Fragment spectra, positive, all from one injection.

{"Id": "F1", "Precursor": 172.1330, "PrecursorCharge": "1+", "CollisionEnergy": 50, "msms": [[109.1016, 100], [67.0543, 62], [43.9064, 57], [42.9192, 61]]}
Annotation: Ion formula C9H18NO2+; adduct and structure open. Estimated probability 0.99. Retention 9.4 min.
Peak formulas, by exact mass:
- 109.1016 = C8H13+ loss of CH5NO2
- 67.0543 = C5H7+ loss of C4H11NO2

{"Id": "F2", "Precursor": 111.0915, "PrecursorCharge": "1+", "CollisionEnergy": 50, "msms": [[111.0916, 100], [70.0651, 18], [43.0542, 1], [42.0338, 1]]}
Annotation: Ion formula C6H11N2+; adduct and structure open. Estimated probability 0.99. Retention 9.4 min.
Peak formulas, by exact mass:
- 111.0916 = precursor
- 70.0651 = C4H8N+ loss of C2H3N
- 43.0542 = C3H7+ loss of C3H4N2
- 42.0338 = C2H4N+ loss of C4H7N

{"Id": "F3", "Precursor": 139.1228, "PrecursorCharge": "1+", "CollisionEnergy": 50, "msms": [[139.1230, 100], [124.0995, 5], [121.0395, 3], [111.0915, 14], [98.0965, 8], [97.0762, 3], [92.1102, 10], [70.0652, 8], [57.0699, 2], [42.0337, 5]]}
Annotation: Ion formula C8H15N2+; adduct and structure open. Estimated probability 1.00. Retention 9.4 min.
Peak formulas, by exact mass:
- 139.1230 = precursor
- 111.0915 = C6H11N2+ loss of C2H4
- 98.0965 = C6H12N+ loss of C2H3N
- 97.0762 = C5H9N2+ loss of C3H6
- 70.0652 = C4H8N+ loss of C4H7N
- 57.0699 = C4H9+ loss of C4H6N2
- 42.0337 = C2H4N+ loss of C6H11N

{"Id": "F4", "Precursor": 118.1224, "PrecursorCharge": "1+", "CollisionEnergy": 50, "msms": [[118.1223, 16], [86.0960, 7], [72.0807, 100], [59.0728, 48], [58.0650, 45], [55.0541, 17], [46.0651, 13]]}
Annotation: Ion formula C6H16NO+; adduct and structure open. Likely class: Organonitrogen compounds. Estimated probability 1.00. Retention 9.4 min.
Peak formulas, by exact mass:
- 118.1223 = precursor
- 86.0960 = C5H12N+ loss of CH4O
- 72.0807 = C4H10N+ loss of C2H6O
- 58.0650 = C3H8N+ loss of C3H8O
- 55.0541 = C4H7+ loss of C2H9NO
- 46.0651 = C2H8N+ loss of C4H8O
Ranked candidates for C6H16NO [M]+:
- 2-methylcholine, CC(O)C[N+](C)(C)C: 0.10
- something else: 0.90

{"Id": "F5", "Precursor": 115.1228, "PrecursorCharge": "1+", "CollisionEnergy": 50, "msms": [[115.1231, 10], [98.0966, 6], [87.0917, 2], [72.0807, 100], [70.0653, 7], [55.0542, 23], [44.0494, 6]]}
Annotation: Ion C6H15N2+, likely [M+H]+ of C6H14N2; structure open. Estimated probability 0.74. Retention 9.4 min.
Peak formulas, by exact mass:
- 115.1231 = precursor
- 98.0966 = C6H12N+ loss of NH3
- 72.0807 = C4H10N+ loss of C2H5N
- 70.0653 = C4H8N+ loss of C2H7N
- 55.0542 = C4H7+ loss of C2H8N2
- 44.0494 = C2H6N+ loss of C4H9N
Ranked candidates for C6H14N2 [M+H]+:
- 2,4,5-trimethylimidazolidine, CC1NC(C)C(C)N1: 0.05
- 2-methyl-1,3-diazepane, CC1NCCCCN1: 0.04
- N'-ethenylbutane-1,4-diamine, C=CNCCCCN: 0.04
- 2-(aziridin-1-yl)-2-methylpropan-1-amine, CC(C)(CN)N1CC1: 0.03
- something else: 0.84

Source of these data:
Acquired on: Thermo Orbitrap Exploris 240
Run type: pooled QC
Run details: chromatography: HILIC; Atlantis Premier BEH Z-HILIC (100 x 2.1mm, 1.7um); material: Red blood cells
Data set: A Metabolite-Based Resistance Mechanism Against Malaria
